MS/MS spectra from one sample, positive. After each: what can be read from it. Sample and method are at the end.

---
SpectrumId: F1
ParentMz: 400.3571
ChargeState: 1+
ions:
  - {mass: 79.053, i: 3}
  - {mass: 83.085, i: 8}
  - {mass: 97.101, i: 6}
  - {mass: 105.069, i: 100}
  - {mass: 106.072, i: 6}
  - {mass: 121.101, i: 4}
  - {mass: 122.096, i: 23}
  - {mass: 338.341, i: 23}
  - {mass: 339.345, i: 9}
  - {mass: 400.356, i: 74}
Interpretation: Assigned ions: 122.096 C8H12N+, 105.069 C8H9+, 83.085 C6H11+. Likely formula C27H45NO ([M+H]+, ion C27H46NO+). Confidence 0.94. Retention time: 18.9 min.

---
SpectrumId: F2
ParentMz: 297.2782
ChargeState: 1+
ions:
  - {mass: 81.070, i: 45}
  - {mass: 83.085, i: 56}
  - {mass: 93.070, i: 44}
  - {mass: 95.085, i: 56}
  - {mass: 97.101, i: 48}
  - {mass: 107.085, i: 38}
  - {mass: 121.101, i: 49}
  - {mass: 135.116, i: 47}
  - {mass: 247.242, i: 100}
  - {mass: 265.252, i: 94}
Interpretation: Assigned ions: 265.252 C18H33O+, 247.242 C18H31+, 95.085 C7H11+. Composition C19H37O2+; not identified further. Class: Fatty Acyls. Confidence 1.00. Retention time: 19.5 min.

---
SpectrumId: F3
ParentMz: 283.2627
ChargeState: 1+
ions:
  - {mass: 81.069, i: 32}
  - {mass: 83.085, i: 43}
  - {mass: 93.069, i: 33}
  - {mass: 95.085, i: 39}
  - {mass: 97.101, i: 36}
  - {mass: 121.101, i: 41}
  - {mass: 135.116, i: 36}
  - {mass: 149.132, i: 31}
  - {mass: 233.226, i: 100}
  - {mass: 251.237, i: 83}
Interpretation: Fragment formulas: 251.237 C17H31O+, 233.226 C17H29+. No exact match. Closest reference: FA 15:1 methyl ester ([M+H]+ 255.2319), shifted by +28.0313 (+C2H4). Formula C18H34O2, [M+H]+. Suggests C2H4 more (chain two carbons longer, or two methyls). The scaffold is a hypothesis. Retention time: 18.9 min.

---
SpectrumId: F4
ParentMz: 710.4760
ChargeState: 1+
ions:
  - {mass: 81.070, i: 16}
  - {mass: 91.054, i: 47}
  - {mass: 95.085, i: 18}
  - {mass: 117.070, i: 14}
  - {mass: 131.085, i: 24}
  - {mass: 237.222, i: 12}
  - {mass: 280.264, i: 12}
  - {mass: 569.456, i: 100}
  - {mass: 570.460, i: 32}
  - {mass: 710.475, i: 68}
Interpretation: Fragments: 569.456 C37H61O4+, 91.054 C7H7+. PE 34:5, C39H68NO8P, [M+H]+; phosphatidylethanolamine by its class-specific fragments. Retention time: 19.1 min.

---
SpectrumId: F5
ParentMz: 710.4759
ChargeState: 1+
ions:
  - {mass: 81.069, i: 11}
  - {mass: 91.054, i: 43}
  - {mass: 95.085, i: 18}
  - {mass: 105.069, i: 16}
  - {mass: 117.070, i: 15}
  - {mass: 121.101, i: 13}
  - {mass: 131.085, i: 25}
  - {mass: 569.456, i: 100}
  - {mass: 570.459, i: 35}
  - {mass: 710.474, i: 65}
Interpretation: Fragment formulas: 569.456 C37H61O4+, 131.085 C10H11+, 121.101 C9H13+, 105.069 C8H9+, 95.085 C7H11+, 91.054 C7H7+. phosphatidylethanolamine; PE 34:5; C39H68NO8P; [M+H]+. Retention time: 19.4 min.

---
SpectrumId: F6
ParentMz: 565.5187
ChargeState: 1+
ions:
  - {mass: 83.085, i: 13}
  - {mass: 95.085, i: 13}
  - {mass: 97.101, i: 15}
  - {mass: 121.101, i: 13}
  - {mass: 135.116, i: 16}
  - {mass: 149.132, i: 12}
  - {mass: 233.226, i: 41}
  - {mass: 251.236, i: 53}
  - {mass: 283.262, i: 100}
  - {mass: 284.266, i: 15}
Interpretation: Fragment formulas: 283.262 C18H35O2+, 251.236 C17H31O+, 233.226 C17H29+. Composition C36H69O4+; not identified further. Class: Fatty Acyls. Confidence 1.00. Retention time: 18.6 min.

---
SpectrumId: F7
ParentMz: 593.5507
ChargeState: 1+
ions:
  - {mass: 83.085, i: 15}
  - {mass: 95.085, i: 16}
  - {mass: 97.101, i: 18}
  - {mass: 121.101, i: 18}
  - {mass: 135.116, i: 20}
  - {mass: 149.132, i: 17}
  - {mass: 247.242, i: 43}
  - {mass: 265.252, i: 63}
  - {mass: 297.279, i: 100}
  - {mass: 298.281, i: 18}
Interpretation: Main product ions: 297.279 C19H37O2+, 265.252 C18H33O+. Composition C38H73O4+; not identified further. Confidence 0.98. Retention time: 19.3 min.

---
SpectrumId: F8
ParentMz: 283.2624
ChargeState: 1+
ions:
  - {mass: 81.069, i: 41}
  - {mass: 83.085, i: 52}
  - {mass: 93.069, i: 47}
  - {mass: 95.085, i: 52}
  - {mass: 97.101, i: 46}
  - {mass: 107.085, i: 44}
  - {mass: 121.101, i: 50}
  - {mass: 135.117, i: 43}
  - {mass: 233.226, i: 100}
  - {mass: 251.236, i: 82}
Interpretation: Peaks explained: 251.236 C17H31O+, 233.226 C17H29+, 121.101 C9H13+, 95.085 C7H11+, 93.069 C7H9+, 83.085 C6H11+. Composition C18H35O2+; not identified further. Class: Fatty Acyls. Confidence 1.00. Retention time: 18.6 min.

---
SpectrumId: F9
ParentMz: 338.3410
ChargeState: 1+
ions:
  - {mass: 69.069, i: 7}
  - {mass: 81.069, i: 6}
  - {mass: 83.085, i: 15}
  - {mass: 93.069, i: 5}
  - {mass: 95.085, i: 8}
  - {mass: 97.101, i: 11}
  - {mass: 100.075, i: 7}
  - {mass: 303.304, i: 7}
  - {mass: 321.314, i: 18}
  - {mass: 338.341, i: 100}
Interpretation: Main product ions: 321.314 C22H41O+, 83.085 C6H11+. Composition C22H44NO+; not identified further. Class: Fatty Acyls. Confidence 1.00. Retention time: 19.1 min.

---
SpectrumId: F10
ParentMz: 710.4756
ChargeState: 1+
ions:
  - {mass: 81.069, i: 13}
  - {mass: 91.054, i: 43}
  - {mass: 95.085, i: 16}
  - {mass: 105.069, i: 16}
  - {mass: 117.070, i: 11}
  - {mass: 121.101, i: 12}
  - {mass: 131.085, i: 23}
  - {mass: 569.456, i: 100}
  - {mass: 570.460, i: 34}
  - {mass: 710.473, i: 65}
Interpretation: Fragment formulas: 569.456 C37H61O4+, 91.054 C7H7+. phosphatidylethanolamine; PE 34:5; C39H68NO8P; [M+H]+. Retention time: 19.4 min.

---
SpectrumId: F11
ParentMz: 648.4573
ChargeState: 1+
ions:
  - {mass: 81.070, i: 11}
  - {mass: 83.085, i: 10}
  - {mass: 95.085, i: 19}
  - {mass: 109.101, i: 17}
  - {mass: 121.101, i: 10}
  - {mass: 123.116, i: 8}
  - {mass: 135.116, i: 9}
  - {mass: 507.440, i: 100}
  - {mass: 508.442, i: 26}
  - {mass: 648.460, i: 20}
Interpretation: Fragment formulas: 507.440 C32H59O4+, 95.085 C7H11+. phosphatidylethanolamine; PE 29:1; C34H66NO8P; [M+H]+. Retention time: 19.4 min.

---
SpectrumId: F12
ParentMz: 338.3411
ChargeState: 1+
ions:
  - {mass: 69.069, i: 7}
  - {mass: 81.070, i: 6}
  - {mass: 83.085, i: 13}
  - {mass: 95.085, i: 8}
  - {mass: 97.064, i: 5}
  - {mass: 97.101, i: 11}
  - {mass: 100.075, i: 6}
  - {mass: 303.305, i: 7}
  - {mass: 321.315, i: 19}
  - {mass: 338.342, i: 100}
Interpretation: Fragment formulas: 321.315 C22H41O+, 97.101 C7H13+, 83.085 C6H11+. Composition C22H44NO+; not identified further. Class: Fatty Acyls. Confidence 1.00. Retention time: 18.9 min.

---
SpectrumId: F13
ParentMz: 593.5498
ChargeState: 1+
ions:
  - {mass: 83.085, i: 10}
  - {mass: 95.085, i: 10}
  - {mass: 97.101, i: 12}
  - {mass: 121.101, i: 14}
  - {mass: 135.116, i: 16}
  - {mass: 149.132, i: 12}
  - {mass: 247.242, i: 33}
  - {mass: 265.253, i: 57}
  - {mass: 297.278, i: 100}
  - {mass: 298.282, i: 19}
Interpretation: Composition C38H73O4+; not identified further. Class: Fatty Acyls. Confidence 0.98. Retention time: 19.3 min.

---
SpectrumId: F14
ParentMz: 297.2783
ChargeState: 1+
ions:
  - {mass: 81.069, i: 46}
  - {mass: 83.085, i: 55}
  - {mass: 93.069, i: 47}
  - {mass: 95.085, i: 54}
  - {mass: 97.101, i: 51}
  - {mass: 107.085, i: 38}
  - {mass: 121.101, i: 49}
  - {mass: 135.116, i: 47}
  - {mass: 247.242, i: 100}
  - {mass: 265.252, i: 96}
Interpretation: Composition C19H37O2+; not identified further. Confidence 1.00. Retention time: 19.2 min.

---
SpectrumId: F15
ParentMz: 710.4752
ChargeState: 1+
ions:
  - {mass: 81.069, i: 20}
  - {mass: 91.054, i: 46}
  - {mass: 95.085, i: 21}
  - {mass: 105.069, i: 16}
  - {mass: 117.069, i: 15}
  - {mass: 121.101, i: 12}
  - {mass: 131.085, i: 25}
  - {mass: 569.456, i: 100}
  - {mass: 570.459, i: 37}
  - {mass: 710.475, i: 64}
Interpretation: Assigned ions: 569.456 C37H61O4+, 131.085 C10H11+, 95.085 C7H11+, 91.054 C7H7+. Level 3: PE 34:5 | C39H68NO8P | [M+H]+. Only the total of carbons and double bonds is known. Retention time: 19.4 min.

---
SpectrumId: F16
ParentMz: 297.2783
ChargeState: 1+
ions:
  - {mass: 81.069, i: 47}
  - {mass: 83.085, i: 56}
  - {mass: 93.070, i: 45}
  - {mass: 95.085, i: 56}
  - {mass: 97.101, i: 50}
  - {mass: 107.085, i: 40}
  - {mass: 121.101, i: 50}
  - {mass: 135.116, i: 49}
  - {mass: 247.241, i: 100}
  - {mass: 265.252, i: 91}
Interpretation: Fragment formulas: 265.252 C18H33O+, 247.241 C18H31+. Composition C19H37O2+; not identified further. Confidence 1.00. Retention time: 19.2 min.

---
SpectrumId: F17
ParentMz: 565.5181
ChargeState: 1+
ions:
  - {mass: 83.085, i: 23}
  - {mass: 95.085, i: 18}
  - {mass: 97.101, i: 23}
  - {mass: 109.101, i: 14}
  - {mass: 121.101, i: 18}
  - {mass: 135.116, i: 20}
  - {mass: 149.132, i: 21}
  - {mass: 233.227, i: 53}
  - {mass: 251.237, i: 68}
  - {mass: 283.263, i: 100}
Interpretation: Assigned ions: 283.263 C18H35O2+, 251.237 C17H31O+. Composition C36H69O4+; not identified further. Class: Fatty Acyls. Confidence 1.00. Retention time: 18.9 min.

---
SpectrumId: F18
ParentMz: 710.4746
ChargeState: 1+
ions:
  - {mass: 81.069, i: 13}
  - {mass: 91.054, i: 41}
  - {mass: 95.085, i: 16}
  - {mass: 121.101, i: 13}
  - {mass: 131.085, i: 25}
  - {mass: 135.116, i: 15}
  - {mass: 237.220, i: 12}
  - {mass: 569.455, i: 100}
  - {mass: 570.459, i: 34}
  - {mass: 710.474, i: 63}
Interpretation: Peaks explained: 569.455 C37H61O4+, 131.085 C10H11+, 95.085 C7H11+, 91.054 C7H7+. phosphatidylethanolamine; PE 34:5; C39H68NO8P; [M+H]+. Retention time: 19.2 min.

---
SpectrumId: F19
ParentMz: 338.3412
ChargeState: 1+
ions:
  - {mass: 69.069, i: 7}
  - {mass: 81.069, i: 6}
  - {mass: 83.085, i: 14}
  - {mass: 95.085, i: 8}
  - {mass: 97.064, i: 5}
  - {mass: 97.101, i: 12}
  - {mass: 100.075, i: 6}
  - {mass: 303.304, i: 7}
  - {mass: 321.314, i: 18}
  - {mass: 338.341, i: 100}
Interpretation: Assigned ions: 321.314 C22H41O+, 97.101 C7H13+, 95.085 C7H11+, 83.085 C6H11+. Composition C22H44NO+; not identified further. Class: Fatty Acyls. Confidence 1.00. Retention time: 19.1 min.

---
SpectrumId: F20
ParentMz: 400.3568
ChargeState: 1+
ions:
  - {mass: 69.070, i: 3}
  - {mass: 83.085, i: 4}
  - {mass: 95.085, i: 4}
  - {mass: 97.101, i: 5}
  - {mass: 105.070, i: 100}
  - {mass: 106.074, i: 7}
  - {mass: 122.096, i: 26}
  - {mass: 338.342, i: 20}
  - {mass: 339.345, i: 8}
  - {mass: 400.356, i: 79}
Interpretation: Peaks explained: 122.096 C8H12N+, 105.070 C8H9+, 97.101 C7H13+. Likely formula C27H45NO ([M+H]+, ion C27H46NO+). Confidence 0.94. Retention time: 18.9 min.

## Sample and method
Species: Vibrio coralliilyticus
MS platform: impact II
Preparation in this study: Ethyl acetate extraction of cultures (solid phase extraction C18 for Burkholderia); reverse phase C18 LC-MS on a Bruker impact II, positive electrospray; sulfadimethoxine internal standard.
Extract: dried (lyophilized) material
Material: bacterial culture from coral isolate
